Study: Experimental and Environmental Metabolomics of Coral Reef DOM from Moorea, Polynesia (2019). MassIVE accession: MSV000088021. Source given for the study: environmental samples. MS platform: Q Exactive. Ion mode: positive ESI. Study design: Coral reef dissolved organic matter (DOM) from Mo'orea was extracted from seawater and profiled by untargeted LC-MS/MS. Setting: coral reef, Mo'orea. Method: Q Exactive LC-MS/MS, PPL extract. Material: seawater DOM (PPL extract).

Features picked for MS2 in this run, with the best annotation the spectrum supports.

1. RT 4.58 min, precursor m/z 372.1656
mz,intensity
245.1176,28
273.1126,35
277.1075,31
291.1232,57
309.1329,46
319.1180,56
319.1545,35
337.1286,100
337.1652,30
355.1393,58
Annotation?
C17H26NO8+; most likely C17H22O8 as [M+NH4]+. No structure assigned. Confidence 0.97.
Peak assignments: 245.1176: C15H17O3+; 273.1126: C16H17O4+; 277.1075: C15H17O5+; 291.1232: C16H19O5+; 309.1329: C16H21O6+; 319.1180: C17H19O6+; 337.1286: C17H21O7+; 355.1393: C17H23O8+

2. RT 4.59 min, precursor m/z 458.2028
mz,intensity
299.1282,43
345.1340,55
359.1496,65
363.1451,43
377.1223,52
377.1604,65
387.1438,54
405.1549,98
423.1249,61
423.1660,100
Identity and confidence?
The ion is C21H32NO10+. Confidence 0.99.
Peak assignments: 299.1282: C18H19O4+; 345.1340: C19H21O6+; 359.1496: C20H23O6+; 363.1451: C19H23O7+; 377.1604: C20H25O7+; 387.1438: C21H23O7+; 405.1549: C21H25O8+; 423.1660: C21H27O9+

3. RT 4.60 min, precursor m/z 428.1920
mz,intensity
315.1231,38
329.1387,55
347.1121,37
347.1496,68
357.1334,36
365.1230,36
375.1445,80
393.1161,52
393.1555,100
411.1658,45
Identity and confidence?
C20H30NO9+; most likely C20H26O9 as [M+NH4]+. No structure assigned. Confidence 0.99.
Peak assignments: 315.1231: C18H19O5+; 329.1387: C19H21O5+; 347.1121: C18H19O7+; 347.1496: C19H23O6+; 357.1334: C20H21O6+; 365.1230: C18H21O8+; 375.1445: C20H23O7+; 393.1555: C20H25O8+; 411.1658: C20H27O9+

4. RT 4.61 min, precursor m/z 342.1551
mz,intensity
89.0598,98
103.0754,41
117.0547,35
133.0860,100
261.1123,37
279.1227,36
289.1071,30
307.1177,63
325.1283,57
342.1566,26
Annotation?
The ion is C16H24NO7+. Confidence 1.00.
Peak assignments: 89.0598: C4H9O2+; 103.0754: C5H11O2+; 117.0547: C5H9O3+; 133.0860: C6H13O3+; 261.1123: C15H17O4+; 279.1227: C15H19O5+; 289.1071: C16H17O5+; 307.1177: C16H19O6+; 325.1283: C16H21O7+; 342.1566: C16H24NO7+ (precursor)

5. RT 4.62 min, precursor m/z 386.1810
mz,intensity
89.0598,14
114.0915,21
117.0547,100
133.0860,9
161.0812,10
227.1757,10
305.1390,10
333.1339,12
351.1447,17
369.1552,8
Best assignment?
The ion is C18H28NO8+. Confidence 1.00.
Peak assignments: 89.0598: C4H9O2+; 117.0547: C5H9O3+; 133.0860: C6H13O3+; 161.0812: C7H13O4+; 305.1390: C17H21O5+; 333.1339: C18H21O6+; 351.1447: C18H23O7+; 369.1552: C18H25O8+

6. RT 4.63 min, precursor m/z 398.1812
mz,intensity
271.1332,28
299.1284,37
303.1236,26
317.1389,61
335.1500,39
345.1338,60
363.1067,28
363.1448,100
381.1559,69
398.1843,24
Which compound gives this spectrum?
The ion is C19H28NO8+. Confidence 1.00.
Peak assignments: 271.1332: C17H19O3+; 299.1284: C18H19O4+; 303.1236: C17H19O5+; 317.1389: C18H21O5+; 335.1500: C18H23O6+; 345.1338: C19H21O6+; 363.1448: C19H23O7+; 381.1559: C19H25O8+; 398.1843: C19H28NO8+ (precursor)

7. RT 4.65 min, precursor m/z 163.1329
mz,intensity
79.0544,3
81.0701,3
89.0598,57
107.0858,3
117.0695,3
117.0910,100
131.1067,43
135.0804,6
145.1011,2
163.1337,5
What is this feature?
C8H19O3+; most likely C8H18O3 as [M+H]+. No structure assigned. Confidence 0.99.
Ranked candidates for C8H18O3 [M+H]+: 0.31 Diethylene glycol diethyl ether, CCOCCOCCOCC; 0.12 2,2-diethoxy-1-methoxypropane, CCOC(C)(COC)OCC; 0.05 1,1,2-triethoxyethane, CCOCC(OCC)OCC; 0.03 1,1-diethoxy-3-methoxypropane, CCOC(CCOC)OCC; 0.03 1,1-diethoxy-2-methoxypropane, CCOC(OCC)C(C)OC; 0.46 something else
Peak assignments: 89.0598: C4H9O2+; 117.0910: C6H13O2+; 131.1067: C7H15O2+; 163.1337: C8H19O3+ (precursor)

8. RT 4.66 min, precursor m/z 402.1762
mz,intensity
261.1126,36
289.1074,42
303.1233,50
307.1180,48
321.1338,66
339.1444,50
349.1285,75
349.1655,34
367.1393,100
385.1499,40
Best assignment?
C18H28NO9+; most likely C18H24O9 as [M+NH4]+. No structure assigned. Confidence 0.97.
Peak assignments: 261.1126: C15H17O4+; 289.1074: C16H17O5+; 303.1233: C17H19O5+; 307.1180: C16H19O6+; 321.1338: C17H21O6+; 339.1444: C17H23O7+; 349.1285: C18H21O7+; 367.1393: C18H23O8+; 385.1499: C18H25O9+

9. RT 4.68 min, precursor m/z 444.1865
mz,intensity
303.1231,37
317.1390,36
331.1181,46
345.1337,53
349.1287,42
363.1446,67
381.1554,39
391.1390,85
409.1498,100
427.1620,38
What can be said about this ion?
C20H30NO10+; most likely C20H26O10 as [M+NH4]+. No structure assigned. Confidence 0.99.
Peak assignments: 303.1231: C17H19O5+; 317.1390: C18H21O5+; 331.1181: C18H19O6+; 345.1337: C19H21O6+; 349.1287: C18H21O7+; 363.1446: C19H23O7+; 381.1554: C19H25O8+; 391.1390: C20H23O8+; 409.1498: C20H25O9+

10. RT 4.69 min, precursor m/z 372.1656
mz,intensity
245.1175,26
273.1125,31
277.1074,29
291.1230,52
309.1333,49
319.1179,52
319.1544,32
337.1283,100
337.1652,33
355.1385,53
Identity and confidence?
C17H26NO8+; most likely C17H22O8 as [M+NH4]+. No structure assigned. Confidence 0.97.
Peak assignments: 245.1175: C15H17O3+; 273.1125: C16H17O4+; 277.1074: C15H17O5+; 291.1230: C16H19O5+; 309.1333: C16H21O6+; 319.1179: C17H19O6+; 337.1283: C17H21O7+; 355.1385: C17H23O8+

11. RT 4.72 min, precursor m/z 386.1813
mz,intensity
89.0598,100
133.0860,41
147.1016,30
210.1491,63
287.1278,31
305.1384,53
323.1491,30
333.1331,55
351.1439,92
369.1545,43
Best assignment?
The ion is C18H28NO8+. Confidence 1.00.
Peak assignments: 89.0598: C4H9O2+; 133.0860: C6H13O3+; 147.1016: C7H15O3+; 210.1491: C12H20NO2+; 287.1278: C17H19O4+; 305.1384: C17H21O5+; 323.1491: C17H23O6+; 333.1331: C18H21O6+; 351.1439: C18H23O7+; 369.1545: C18H25O8+

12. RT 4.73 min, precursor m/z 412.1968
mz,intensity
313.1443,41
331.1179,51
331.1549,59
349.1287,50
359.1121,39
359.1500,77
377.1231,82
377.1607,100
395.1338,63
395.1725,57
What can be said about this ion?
C20H30NO8+; most likely C20H26O8 as [M+NH4]+. No structure assigned. Confidence 0.96.
Peak assignments: 313.1443: C19H21O4+; 331.1179: C18H19O6+; 331.1549: C19H23O5+; 349.1287: C18H21O7+; 359.1500: C20H23O6+; 377.1607: C20H25O7+

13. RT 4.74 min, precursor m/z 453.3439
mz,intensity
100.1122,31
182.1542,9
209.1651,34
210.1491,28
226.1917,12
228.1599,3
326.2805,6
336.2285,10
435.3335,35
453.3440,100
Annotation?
The ion is C24H45N4O4+. Likely class: Lactams. Confidence 1.00.
Peak assignments: 100.1122: C6H14N+; 182.1542: C11H20NO+; 209.1651: C12H21N2O+; 210.1491: C12H20NO2+; 226.1917: C12H24N3O+; 228.1599: C12H22NO3+; 326.2805: C18H36N3O2+; 336.2285: C18H30N3O3+; 435.3335: C24H43N4O3+; 453.3440: C24H45N4O4+ (precursor)

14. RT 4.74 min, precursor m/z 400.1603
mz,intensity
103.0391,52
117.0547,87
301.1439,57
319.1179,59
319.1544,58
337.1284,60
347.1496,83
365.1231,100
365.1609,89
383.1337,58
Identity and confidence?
C18H26NO9+; most likely C18H22O9 as [M+NH4]+. No structure assigned. Confidence 0.96.
Peak assignments: 103.0391: C4H7O3+; 117.0547: C5H9O3+; 319.1179: C17H19O6+; 337.1284: C17H21O7+; 365.1231: C18H21O8+; 383.1337: C18H23O9+

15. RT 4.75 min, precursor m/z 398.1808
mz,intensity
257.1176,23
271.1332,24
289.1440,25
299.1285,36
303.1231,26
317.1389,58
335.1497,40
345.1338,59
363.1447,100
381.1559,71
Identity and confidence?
The ion is C19H28NO8+. Confidence 1.00.
Peak assignments: 257.1176: C16H17O3+; 271.1332: C17H19O3+; 289.1440: C17H21O4+; 299.1285: C18H19O4+; 303.1231: C17H19O5+; 317.1389: C18H21O5+; 335.1497: C18H23O6+; 345.1338: C19H21O6+; 363.1447: C19H23O7+; 381.1559: C19H25O8+

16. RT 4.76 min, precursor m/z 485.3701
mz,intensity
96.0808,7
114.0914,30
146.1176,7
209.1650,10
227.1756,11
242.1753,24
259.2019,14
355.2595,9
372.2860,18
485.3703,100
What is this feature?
C25H49N4O5+; most likely C25H48N4O5 as [M+H]+. No structure assigned. Likely class: Carboxylic acids and derivatives. Confidence 1.00.
Ranked candidates for C25H48N4O5 [M+H]+: 0.21 COC(=O)CCCCCNC(=O)CCCCCNC(=O)CCCCCNC(=O)CCCCCN (in silico); 0.79 something else
Peak assignments: 96.0808: C6H10N+; 114.0914: C6H12NO+; 146.1176: C7H16NO2+; 209.1650: C12H21N2O+; 227.1756: C12H23N2O2+; 242.1753: C13H24NO3+; 259.2019: C13H27N2O3+; 355.2595: C19H35N2O4+; 372.2860: C19H38N3O4+; 485.3703: C25H49N4O5+ (precursor)

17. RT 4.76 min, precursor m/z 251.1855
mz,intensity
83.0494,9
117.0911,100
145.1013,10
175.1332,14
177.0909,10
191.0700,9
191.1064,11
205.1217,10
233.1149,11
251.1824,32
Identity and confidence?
C12H27O5+; most likely C12H26O5 as [M+H]+. No structure assigned. Likely class: Organooxygen compounds. Confidence 0.99.
Peak assignments: 83.0494: C5H7O+; 117.0911: C6H13O2+; 175.1332: C9H19O3+

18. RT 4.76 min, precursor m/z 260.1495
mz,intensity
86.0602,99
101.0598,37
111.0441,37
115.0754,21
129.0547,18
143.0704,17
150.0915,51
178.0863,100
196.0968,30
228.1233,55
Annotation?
The ion is C12H22NO5+. Confidence 1.00.
Peak assignments: 86.0602: C4H8NO+; 101.0598: C5H9O2+; 111.0441: C6H7O2+; 115.0754: C6H11O2+; 129.0547: C6H9O3+; 143.0704: C7H11O3+; 150.0915: C9H12NO+; 178.0863: C10H12NO2+; 196.0968: C10H14NO3+; 228.1233: C11H18NO4+

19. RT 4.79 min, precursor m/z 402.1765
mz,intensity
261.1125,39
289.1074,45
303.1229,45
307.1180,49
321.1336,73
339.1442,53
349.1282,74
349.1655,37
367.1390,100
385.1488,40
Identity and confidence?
C18H28NO9+; most likely C18H24O9 as [M+NH4]+. No structure assigned. Confidence 0.97.
Peak assignments: 261.1125: C15H17O4+; 289.1074: C16H17O5+; 303.1229: C17H19O5+; 307.1180: C16H19O6+; 321.1336: C17H21O6+; 339.1442: C17H23O7+; 349.1282: C18H21O7+; 367.1390: C18H23O8+; 385.1488: C18H25O9+

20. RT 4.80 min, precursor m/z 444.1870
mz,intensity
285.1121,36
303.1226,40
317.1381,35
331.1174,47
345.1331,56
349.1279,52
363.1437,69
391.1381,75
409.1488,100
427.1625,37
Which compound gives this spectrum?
C20H30NO10+; most likely C20H26O10 as [M+NH4]+. No structure assigned. Confidence 0.98.
Peak assignments: 285.1121: C17H17O4+; 303.1226: C17H19O5+; 317.1381: C18H21O5+; 331.1174: C18H19O6+; 345.1331: C19H21O6+; 349.1279: C18H21O7+; 363.1437: C19H23O7+; 391.1381: C20H23O8+; 409.1488: C20H25O9+

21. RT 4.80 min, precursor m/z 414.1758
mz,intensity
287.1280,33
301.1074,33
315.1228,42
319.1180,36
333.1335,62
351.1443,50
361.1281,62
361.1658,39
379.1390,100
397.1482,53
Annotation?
C19H28NO9+; most likely C19H24O9 as [M+NH4]+. No structure assigned. Confidence 0.97.
Peak assignments: 287.1280: C17H19O4+; 301.1074: C17H17O5+; 315.1228: C18H19O5+; 319.1180: C17H19O6+; 333.1335: C18H21O6+; 351.1443: C18H23O7+; 361.1281: C19H21O7+; 379.1390: C19H23O8+

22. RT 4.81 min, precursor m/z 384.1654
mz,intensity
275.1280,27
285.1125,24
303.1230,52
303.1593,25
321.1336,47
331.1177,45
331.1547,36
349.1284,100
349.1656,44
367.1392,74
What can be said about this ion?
The ion is C18H26NO8+. Confidence 1.00.
Peak assignments: 275.1280: C16H19O4+; 285.1125: C17H17O4+; 303.1230: C17H19O5+; 321.1336: C17H21O6+; 331.1177: C18H19O6+; 349.1284: C18H21O7+; 367.1392: C18H23O8+

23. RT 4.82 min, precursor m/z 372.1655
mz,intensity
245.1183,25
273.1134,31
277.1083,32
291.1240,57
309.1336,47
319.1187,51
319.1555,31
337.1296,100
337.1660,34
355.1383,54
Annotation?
C17H26NO8+; most likely C17H22O8 as [M+NH4]+. No structure assigned. Confidence 0.96.
Peak assignments: 245.1183: C15H17O3+; 273.1134: C16H17O4+; 277.1083: C15H17O5+; 291.1240: C16H19O5+; 309.1336: C16H21O6+; 319.1187: C17H19O6+; 337.1296: C17H21O7+; 355.1383: C17H23O8+

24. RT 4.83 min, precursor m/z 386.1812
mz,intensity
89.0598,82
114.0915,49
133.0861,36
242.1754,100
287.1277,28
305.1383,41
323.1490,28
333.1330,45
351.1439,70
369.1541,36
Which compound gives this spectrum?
The ion is C18H28NO8+. Confidence 1.00.
Peak assignments: 89.0598: C4H9O2+; 133.0861: C6H13O3+; 242.1754: C13H24NO3+; 287.1277: C17H19O4+; 305.1383: C17H21O5+; 323.1490: C17H23O6+; 333.1330: C18H21O6+; 351.1439: C18H23O7+; 369.1541: C18H25O8+

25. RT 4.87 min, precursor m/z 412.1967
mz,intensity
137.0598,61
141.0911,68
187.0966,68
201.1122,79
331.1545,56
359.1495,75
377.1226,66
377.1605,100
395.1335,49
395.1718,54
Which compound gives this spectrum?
C20H30NO8+; most likely C20H26O8 as [M+NH4]+. No structure assigned. Confidence 0.97.
Peak assignments: 137.0598: C8H9O2+; 141.0911: C8H13O2+; 187.0966: C9H15O4+; 201.1122: C10H17O4+; 331.1545: C19H23O5+; 359.1495: C20H23O6+; 377.1605: C20H25O7+; 395.1718: C20H27O8+

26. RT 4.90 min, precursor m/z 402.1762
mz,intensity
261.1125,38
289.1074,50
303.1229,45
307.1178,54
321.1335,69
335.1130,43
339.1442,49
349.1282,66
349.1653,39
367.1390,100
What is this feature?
C18H28NO9+; most likely C18H24O9 as [M+NH4]+. No structure assigned. Confidence 0.99.
Peak assignments: 261.1125: C15H17O4+; 289.1074: C16H17O5+; 303.1229: C17H19O5+; 307.1178: C16H19O6+; 321.1335: C17H21O6+; 335.1130: C17H19O7+; 339.1442: C17H23O7+; 349.1282: C18H21O7+; 367.1390: C18H23O8+

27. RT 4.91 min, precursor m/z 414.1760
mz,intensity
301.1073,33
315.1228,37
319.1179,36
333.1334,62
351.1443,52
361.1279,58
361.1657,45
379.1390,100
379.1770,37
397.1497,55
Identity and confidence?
C19H28NO9+; most likely C19H24O9 as [M+NH4]+. No structure assigned. Confidence 0.97.
Peak assignments: 301.1073: C17H17O5+; 315.1228: C18H19O5+; 319.1179: C17H19O6+; 333.1334: C18H21O6+; 351.1443: C18H23O7+; 361.1279: C19H21O7+; 379.1390: C19H23O8+; 397.1497: C19H25O9+

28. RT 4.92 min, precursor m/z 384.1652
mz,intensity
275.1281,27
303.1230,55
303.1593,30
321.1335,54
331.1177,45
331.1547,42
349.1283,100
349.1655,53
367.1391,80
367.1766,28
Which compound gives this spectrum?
The ion is C18H26NO8+. Confidence 1.00.
Peak assignments: 275.1281: C16H19O4+; 303.1230: C17H19O5+; 321.1335: C17H21O6+; 331.1177: C18H19O6+; 349.1283: C18H21O7+; 367.1391: C18H23O8+

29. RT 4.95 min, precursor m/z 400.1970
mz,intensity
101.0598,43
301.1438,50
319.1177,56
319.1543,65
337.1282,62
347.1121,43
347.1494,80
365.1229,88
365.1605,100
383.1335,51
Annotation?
C19H30NO8+; most likely C19H26O8 as [M+NH4]+. No structure assigned. Confidence 0.95.
Peak assignments: 101.0598: C5H9O2+; 301.1438: C18H21O4+; 319.1177: C17H19O6+; 319.1543: C18H23O5+; 337.1282: C17H21O7+; 347.1494: C19H23O6+; 365.1605: C19H25O7+

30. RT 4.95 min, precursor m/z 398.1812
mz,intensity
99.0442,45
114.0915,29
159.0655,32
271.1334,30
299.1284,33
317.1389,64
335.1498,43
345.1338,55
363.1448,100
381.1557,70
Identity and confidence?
The ion is C19H28NO8+. Confidence 1.00.
Peak assignments: 99.0442: C5H7O2+; 159.0655: C7H11O4+; 271.1334: C17H19O3+; 299.1284: C18H19O4+; 317.1389: C18H21O5+; 335.1498: C18H23O6+; 345.1338: C19H21O6+; 363.1448: C19H23O7+; 381.1557: C19H25O8+

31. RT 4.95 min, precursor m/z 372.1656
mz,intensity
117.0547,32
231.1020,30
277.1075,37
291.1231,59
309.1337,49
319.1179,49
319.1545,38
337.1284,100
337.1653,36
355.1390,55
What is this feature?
C17H26NO8+; most likely C17H22O8 as [M+NH4]+. No structure assigned. Confidence 0.96.
Peak assignments: 117.0547: C5H9O3+; 231.1020: C14H15O3+; 277.1075: C15H17O5+; 291.1231: C16H19O5+; 309.1337: C16H21O6+; 319.1179: C17H19O6+; 337.1284: C17H21O7+; 355.1390: C17H23O8+

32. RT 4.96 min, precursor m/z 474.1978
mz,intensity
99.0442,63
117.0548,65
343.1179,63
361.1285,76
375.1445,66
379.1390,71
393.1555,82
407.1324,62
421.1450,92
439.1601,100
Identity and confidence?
C21H32NO11+; most likely C21H28O11 as [M+NH4]+. No structure assigned. Confidence 0.90.
Peak assignments: 99.0442: C5H7O2+; 117.0548: C5H9O3+; 343.1179: C19H19O6+; 361.1285: C19H21O7+; 375.1445: C20H23O7+; 379.1390: C19H23O8+; 393.1555: C20H25O8+; 439.1601: C21H27O10+

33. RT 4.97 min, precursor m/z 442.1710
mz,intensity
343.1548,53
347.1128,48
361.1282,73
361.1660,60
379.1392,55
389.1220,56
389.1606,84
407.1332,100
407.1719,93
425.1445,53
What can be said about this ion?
C20H28NO10+; most likely C20H24O10 as [M+NH4]+. No structure assigned. Confidence 0.96.
Peak assignments: 347.1128: C18H19O7+; 361.1282: C19H21O7+; 379.1392: C19H23O8+; 407.1332: C20H23O9+; 425.1445: C20H25O10+

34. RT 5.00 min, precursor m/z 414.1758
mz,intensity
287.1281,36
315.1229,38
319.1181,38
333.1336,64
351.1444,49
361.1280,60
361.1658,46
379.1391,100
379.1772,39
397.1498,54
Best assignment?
C19H28NO9+; most likely C19H24O9 as [M+NH4]+. No structure assigned. Confidence 0.96.
Peak assignments: 287.1281: C17H19O4+; 315.1229: C18H19O5+; 319.1181: C17H19O6+; 333.1336: C18H21O6+; 351.1444: C18H23O7+; 361.1280: C19H21O7+; 379.1391: C19H23O8+; 397.1498: C19H25O9+

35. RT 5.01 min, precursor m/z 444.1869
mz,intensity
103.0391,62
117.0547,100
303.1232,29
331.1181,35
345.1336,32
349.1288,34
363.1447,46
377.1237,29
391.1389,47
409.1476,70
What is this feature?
C20H30NO10+; most likely C20H26O10 as [M+NH4]+. No structure assigned. Confidence 0.98.
Peak assignments: 103.0391: C4H7O3+; 117.0547: C5H9O3+; 303.1232: C17H19O5+; 331.1181: C18H19O6+; 345.1336: C19H21O6+; 349.1288: C18H21O7+; 363.1447: C19H23O7+; 377.1237: C19H21O8+; 391.1389: C20H23O8+

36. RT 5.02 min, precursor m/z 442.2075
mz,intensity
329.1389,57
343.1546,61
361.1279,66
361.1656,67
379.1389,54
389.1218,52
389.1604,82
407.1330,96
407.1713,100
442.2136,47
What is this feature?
C21H32NO9+; most likely C21H28O9 as [M+NH4]+. No structure assigned. Confidence 0.91.
Peak assignments: 329.1389: C19H21O5+; 343.1546: C20H23O5+; 361.1279: C19H21O7+; 361.1656: C20H25O6+; 379.1389: C19H23O8+; 389.1604: C21H25O7+; 407.1713: C21H27O8+

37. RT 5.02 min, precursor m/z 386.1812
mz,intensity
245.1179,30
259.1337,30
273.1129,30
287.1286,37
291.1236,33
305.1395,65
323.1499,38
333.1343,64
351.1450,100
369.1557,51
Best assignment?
C18H28NO8+; most likely C18H24O8 as [M+NH4]+. No structure assigned. Confidence 0.98.
Peak assignments: 245.1179: C15H17O3+; 259.1337: C16H19O3+; 273.1129: C16H17O4+; 287.1286: C17H19O4+; 291.1236: C16H19O5+; 305.1395: C17H21O5+; 323.1499: C17H23O6+; 333.1343: C18H21O6+; 351.1450: C18H23O7+; 369.1557: C18H25O8+

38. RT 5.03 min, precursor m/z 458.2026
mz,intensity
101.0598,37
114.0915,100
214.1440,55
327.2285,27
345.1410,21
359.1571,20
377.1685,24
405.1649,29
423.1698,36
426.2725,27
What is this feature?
The ion is C21H32NO10+. This ion alone may not settle the call. Confidence 0.95.
Peak assignments: 101.0598: C5H9O2+; 114.0915: C6H12NO+; 214.1440: C11H20NO3+; 359.1571: C16H25NO8+•; 377.1685: C16H27NO9+•
